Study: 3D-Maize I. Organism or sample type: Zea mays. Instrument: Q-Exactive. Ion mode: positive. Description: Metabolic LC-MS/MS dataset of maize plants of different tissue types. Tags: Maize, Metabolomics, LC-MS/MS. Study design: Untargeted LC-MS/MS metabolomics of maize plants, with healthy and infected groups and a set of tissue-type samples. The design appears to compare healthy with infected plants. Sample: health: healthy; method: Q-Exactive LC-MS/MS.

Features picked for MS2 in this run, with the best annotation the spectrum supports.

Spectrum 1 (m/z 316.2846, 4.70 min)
+++ > 30 % at m/z 316.2845 [C18H38NO3+ precursor] / 113.0600 [C6H9O2+].
++ 5–30 % at m/z 298.2741 [C18H36NO2+ (loss of H2O)] / 280.2634 [C18H34NO+ (loss of 2 H2O)] / 95.0860 [C7H11+] / 81.0705 [C6H9+].
Assignment: The ion is C18H38NO3+.

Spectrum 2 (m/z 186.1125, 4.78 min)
+++ > 30 % at m/z 186.1127 [C9H16NO3+ precursor] / 101.0602 [C5H9O2+ (loss of C4H7NO)] / 87.0447 [C4H7O2+ (loss of C5H9NO)].
++ 5–30 % at m/z 181.9536 / 163.9428 / 123.9473 / 107.0399 / 106.0372 / 105.0339 [C7H5O+ (loss of C2H11NO2)] / 102.0647 / 88.0221 / 86.0616 / 84.9604 / 83.0870.
+ ≤ 5 % at m/z 142.0551.
Assignment: The ion is C9H16NO3+.

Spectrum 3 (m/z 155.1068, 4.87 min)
+++ > 30 % at m/z 83.0862 [C6H11+ (loss of C3H4O2)].
++ 5–30 % at m/z 131.9743 / 113.9640 / 90.9483 / 84.0895.
Assignment: The ion is C9H15O2+.
Structure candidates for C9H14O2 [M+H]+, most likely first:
  0.21 [(E)-hex-3-enyl] prop-2-enoate, C=CC(=O)OCCC=CCC
  0.79 other

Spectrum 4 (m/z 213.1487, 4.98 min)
+++ > 30 % at m/z 181.1223 [C11H17O2+ (loss of CH4O)] / 163.1117 [C11H15O+ (loss of CH6O2)] / 111.0444 [C6H7O2+].
++ 5–30 % at m/z 195.1380 [C12H19O2+ (loss of H2O)] / 182.1258 / 153.1274 [C10H17O+ (loss of C2H4O2)] / 145.1012 [C11H13+ (loss of CH8O3)] / 139.0754 [C8H11O2+ (loss of C4H10O)] / 135.1169 [C10H15+ (loss of C2H6O3)] / 135.0806 [C9H11O+ (loss of C3H10O2)] / 125.0599 [C7H9O2+ (loss of C5H12O)] / 112.0477 / 107.0859 [C8H11+] / 95.0860 [C7H11+] / 93.0704 [C7H9+] / 85.0654 [C5H9O+].
+ ≤ 5 % at m/z 164.1152 / 127.0756 [C7H11O2+ (loss of C5H10O)] / 83.0498 [C5H7O+] / 81.0705 [C6H9+].
Assignment: The ion is C12H21O3+.

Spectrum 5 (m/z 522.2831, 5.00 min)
+++ > 30 % at m/z 337.2737 [C21H37O3+].
++ 5–30 % at m/z 338.2770 / 109.1016 [C8H13+] / 95.0860 [C7H11+] / 83.0862 [C6H11+] / 81.0705 [C6H9+].
+ ≤ 5 % at m/z 337.2354 / 123.1170 [C9H15+] / 107.0860 [C8H11+] / 97.1017 [C7H13+] / 93.0704 [C7H9+] / 88.0399 [C3H6NO2+].
Assignment: The ion is C24H45NO9P+. Class: Glycerophospholipids.

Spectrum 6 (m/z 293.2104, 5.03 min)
+++ > 30 % at m/z 275.2005 [C18H27O2+ (loss of H2O)].
++ 5–30 % at m/z 277.2197 / 276.2035 / 257.1897 [C18H25O+ (loss of 2 H2O)] / 173.1352 / 161.1347 / 159.1191 / 151.1138 / 149.0234 / 147.1170 [C11H15+] / 145.1014 [C11H13+] / 135.1172 [C10H15+] / 133.1030 / 133.0650 [C9H9O+] / 131.0856 [C10H11+] / 123.1170 [C9H15+] / 121.1015 [C9H13+] / 119.0860 [C9H11+] / 109.1028 / 109.0656 [C7H9O+] / 107.0860 [C8H11+] / 105.0702 [C8H9+] / 95.0870 / 93.0704 [C7H9+] / 91.0548 [C7H7+] / 87.0456 / 81.0706 [C6H9+] / 79.0549 [C6H7+].
Assignment: The ion is C18H29O3+.

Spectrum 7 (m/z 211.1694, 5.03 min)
+++ > 30 % at m/z 211.1693 [C13H23O2+ precursor] / 193.1587 [C13H21O+ (loss of H2O)] / 181.1222 [C11H17O2+ (loss of C2H6)] / 165.1640 [C12H21+ (loss of CH2O2)] / 163.1118 [C11H15O+ (loss of C2H8O)] / 135.1170 [C10H15+ (loss of C3H8O2)] / 123.1170 [C9H15+ (loss of C4H8O2)] / 111.0444 [C6H7O2+] / 109.1016 [C8H13+] / 107.0860 [C8H11+] / 95.0860 [C7H11+] / 83.0862 [C6H11+] / 81.0705 [C6H9+].
++ 5–30 % at m/z 194.1627 / 183.1771 / 175.1484 [C13H19+ (loss of 2 H2O)] / 145.1031 / 137.0964 [C9H13O+ (loss of C4H10O)] / 130.0881 / 125.0614 / 123.0808 [C8H11O+ (loss of C5H12O)] / 121.1014 [C9H13+ (loss of C4H10O2)] / 111.0809 [C7H11O+] / 105.0350 / 97.1017 [C7H13+] / 93.0714 / 85.0655 [C5H9O+] / 85.0289 [C4H5O2+].
Assignment: The ion is C13H23O2+.

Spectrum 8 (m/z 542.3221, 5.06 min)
+++ > 30 % at m/z 483.2482 [C23H41NaO7P+ (loss of C3H9N)] / 146.9818 [C2H5NaO4P+] / 86.0970 [C5H12N+].
++ 5–30 % at m/z 542.3217 [C26H50NNaO7P+ precursor] / 484.2518 / 359.2554 [C21H36NaO3+] / 338.2772 / 337.2735 / 104.1074 [C5H14NO+] / 95.0860 [C7H11+] / 81.0705 [C6H9+].
+ ≤ 5 % at m/z 109.1015 [C8H13+].
Assignment: Likely formula C26H50NO7P ([M+Na]+, ion C26H50NNaO7P+).

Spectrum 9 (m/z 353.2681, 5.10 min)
+++ > 30 % at m/z 261.2212 [C18H29O+ (loss of C3H8O3)] / 147.0441 [C9H7O2+] / 135.1187 / 123.1170 [C9H15+] / 121.1014 [C9H13+] / 109.1015 [C8H13+] / 107.0859 [C8H11+] / 95.0861 [C7H11+] / 93.0704 [C7H9+] / 81.0705 [C6H9+].
++ 5–30 % at m/z 335.2644 / 262.2292 [C18H30O+•] / 243.2111 [C18H27+] / 187.1482 [C14H19+] / 173.1329 [C13H17+] / 163.1504 / 161.1348 / 159.1172 [C12H15+] / 149.1346 / 147.1169 [C11H15+] / 145.1033 / 137.1344 / 133.1013 [C10H13+] / 131.0858 [C10H11+] / 119.0858 [C9H11+] / 105.0714 / 91.0557 / 79.0556.
Assignment: The ion is C21H37O4+. Class: Fatty Acyls.

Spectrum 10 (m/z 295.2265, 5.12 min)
+++ > 30 % at m/z 295.2263 [C18H31O3+ precursor] / 277.2160 [C18H29O2+ (loss of H2O)] / 139.1118 [C9H15O+] / 109.1016 [C8H13+] / 95.0860 [C7H11+] / 93.0714 / 81.0705 [C6H9+].
++ 5–30 % at m/z 278.2197 / 249.2213 [C17H29O+ (loss of CH2O2)] / 165.1272 [C11H17O+] / 161.1325 [C12H17+] / 151.1119 [C10H15O+] / 149.1346 / 147.1167 [C11H15+] / 137.0962 [C9H13O+] / 135.1169 [C10H15+] / 133.1012 [C10H13+] / 125.0964 [C8H13O+] / 123.1169 [C9H15+] / 123.0808 [C8H11O+] / 121.1014 [C9H13+] / 119.0858 [C9H11+] / 107.0860 [C8H11+] / 97.1016 [C7H13+] / 95.0496 [C6H7O+] / 91.0547 [C7H7+] / 83.0862 [C6H11+] / 79.0548 [C6H7+].
Assignment: The ion is C18H31O3+.

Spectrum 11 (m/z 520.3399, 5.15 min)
+++ > 30 % at m/z 184.0734 [C5H15NO4P+] / 104.1074 [C5H14NO+].
++ 5–30 % at m/z 520.3397 [C26H51NO7P+ precursor] / 185.0769 / 125.0000 [C2H6O4P+] / 86.0970 [C5H12N+].
Assignment: Lipid: LPC 18:2 (C26H50NO7P, [M+H]+). Double-bond position and branching are not determined.

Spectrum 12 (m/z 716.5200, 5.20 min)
+++ > 30 % at m/z 576.5062 / 575.5032 [C37H67O4+] / 184.0734 [C5H15NO4P+].
++ 5–30 % at m/z 577.5106 / 306.2791 [C20H36NO+] / 282.2791 [C18H36NO+] / 195.0033 / 123.1185 / 109.1015 [C8H13+] / 107.0871 / 97.1027 / 95.0860 [C7H11+] / 93.0704 [C7H9+] / 85.1018 [C6H13+] / 83.0862 [C6H11+] / 81.0705 [C6H9+].
+ ≤ 5 % at m/z 121.1028 / 86.0972 [C5H12N+] / 79.0556.
Assignment: The ion is C39H75NO8P+. Class: Glycerophospholipids.

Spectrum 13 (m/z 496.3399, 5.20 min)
+++ > 30 % at m/z 184.0733 [C5H15NO4P+] / 104.1074 [C5H14NO+].
++ 5–30 % at m/z 496.3395 [C24H51NO7P+ precursor] / 478.3286 [C24H49NO6P+ (loss of H2O)] / 185.0768 / 124.9999 [C2H6O4P+] / 86.0970 [C5H12N+].
+ ≤ 5 % at m/z 105.1106.
Assignment: [M+H]+ of LPC 16:0, C24H50NO7P (rule-based lipid annotation). The spectrum gives chain length, not branching or attachment site.

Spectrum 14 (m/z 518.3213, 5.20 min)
+++ > 30 % at m/z 459.2481 [C21H41NaO7P+ (loss of C3H9N)] / 184.0733 / 104.1074 [C5H14NO+].
++ 5–30 % at m/z 518.3209 [C24H50NNaO7P+ precursor] / 460.2513 / 313.2735 [C19H37O3+] / 146.9817 [C2H5NaO4P+] / 105.1107 / 86.0970 [C5H12N+].
Assignment: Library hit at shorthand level: LPC 16:0 | C24H50NO7P | [M+Na]+. Branching and the place of the chain on the backbone are not determined.

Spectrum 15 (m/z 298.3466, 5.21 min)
+++ > 30 % at m/z 298.3466 [C20H44N+ precursor].
++ 5–30 % at m/z 186.2216 [C12H28N+].
+ ≤ 5 % at m/z 187.2249 / 102.1282 [C6H16N+].
Assignment: The ion is C20H44N+. Class: Organonitrogen compounds.

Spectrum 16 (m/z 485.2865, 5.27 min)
+++ > 30 % at m/z 313.2735 [C19H37O3+].
++ 5–30 % at m/z 314.2769 / 155.0103 [C3H8O5P+] / 98.9857 / 95.0861 / 85.1018.
+ ≤ 5 % at m/z 449.2660 [C22H42O7P+ (loss of 2 H2O)].
Assignment: [M+H]+ of LPG 16:0, C22H45O9P; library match, given at the level the spectrum supports. Branching and the place of the chain on the backbone are not determined. (lysophosphatidylglycerol)

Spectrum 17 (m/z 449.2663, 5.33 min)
+++ > 30 % at m/z 338.2769 / 337.2736 [C21H37O3+] / 169.0261 [C4H10O5P+] / 113.0001 [CH6O4P+].
++ 5–30 % at m/z 263.2369 [C18H31O+] / 155.0702 [C8H11O3+] / 133.1012 [C10H13+] / 123.1171 [C9H15+] / 121.1013 [C9H13+] / 119.0858 [C9H11+] / 109.1015 [C8H13+] / 107.0858 [C8H11+] / 97.1016 [C7H13+] / 95.0860 [C7H11+] / 93.0703 [C7H9+] / 83.0861 [C6H11+] / 81.0705 [C6H9+] / 79.0549 [C6H7+].
+ ≤ 5 % at m/z 433.2071 / 245.2267 [C18H29+] / 187.0366 [C4H12O6P+] / 135.1169 [C10H15+] / 91.0547 [C7H7+].
Assignment: Likely formula C22H41O7P ([M+H]+, ion C22H42O7P+). Class: Glycerophospholipids.
Structure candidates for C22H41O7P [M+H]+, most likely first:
  0.44 CCCCCC=CCC=CCCCCCCCC(=O)OCC(O)COP(=O)(O)OC
  0.05 CCCCCC=CCC=CCCCCCCCC(=O)OC(CO)COP(=O)(O)OC (in silico)
  0.51 other

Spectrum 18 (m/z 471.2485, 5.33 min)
+++ > 30 % at m/z 471.2482 [C22H41NaO7P+ precursor] / 337.2737 / 134.9818 [CH5NaO4P+].
++ 5–30 % at m/z 359.2558 [C21H36NaO3+] / 338.2769 / 119.0858 [C9H11+] / 109.1015 [C8H13+] / 95.0860 [C7H11+] / 83.0861 [C6H11+] / 81.0705 [C6H9+].
+ ≤ 5 % at m/z 97.1017 [C7H13+].
Assignment: Likely formula C22H41O7P ([M+Na]+, ion C22H41NaO7P+). Class: Glycerophospholipids.
Structure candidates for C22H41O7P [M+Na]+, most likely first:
  0.43 CCCCCC=CCC=CCCCCCCCC(=O)OCC(O)COP(=O)(O)OC
  0.06 CCCCCC=CCC=CCCCCCCCC(=O)OC(CO)COP(=O)(O)OC (in silico)
  0.51 other

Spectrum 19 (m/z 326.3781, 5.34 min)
+++ > 30 % at m/z 326.3781 [C22H48N+ precursor].
++ 5–30 % at m/z 214.2529 [C14H32N+] / 102.1282 [C6H16N+].
+ ≤ 5 % at m/z 309.2427 / 293.2522 / 291.2321 / 277.2164 / 215.2563 / 161.1326 / 151.1139 / 149.1325 / 147.1188 / 137.0978 / 135.1168 / 133.1012 / 125.0962 / 123.1171 / 121.1013 / 119.0857 / 109.1015 / 107.0860 / 97.1018 [C7H13+] / 95.0860 / 95.0175 / 93.0704 / 85.1026 / 83.0862 [C6H11+] / 81.0705.
Assignment: The ion is C22H48N+. Class: Organonitrogen compounds.

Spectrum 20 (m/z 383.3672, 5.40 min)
+++ > 30 % at m/z 383.3675 [C28H47+ precursor] / 161.1325 [C12H17+] / 147.1169 [C11H15+] / 135.1169 [C10H15+] / 109.1015 [C8H13+] / 95.0861 [C7H11+] / 81.0705 [C6H9+].
++ 5–30 % at m/z 283.1458 / 243.2111 [C18H27+] / 215.1794 [C16H23+] / 203.1796 [C15H23+] / 189.1669 / 175.1482 [C13H19+] / 163.1483 [C12H19+] / 149.1327 [C11H17+] / 148.1202 / 137.1326 [C10H17+] / 133.1013 [C10H13+] / 123.1170 [C9H15+] / 121.1014 [C9H13+] / 119.0857 [C9H11+] / 111.1170 [C8H15+] / 107.0859 [C8H11+] / 105.0703 [C8H9+] / 97.1015 [C7H13+] / 93.0705 [C7H9+] / 85.1017 [C6H13+] / 83.0861 [C6H11+].
Assignment: The ion is C28H47+. Class: Steroids and steroid derivatives.
Structure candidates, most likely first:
  0.26 Campesterol, CC(C)C(C)CCC(C)C1CCC2C3CC=C4CC(O)CCC4(C)C3CCC12C as [M+H-H2O]+
  0.04 6alpha-hydroxycampestanol, CC(C)C(C)CCC(C)C1CCC2C3CC(O)C4CC(O)CCC4(C)C3CCC12C as [M+H-2H2O]+
  0.70 other
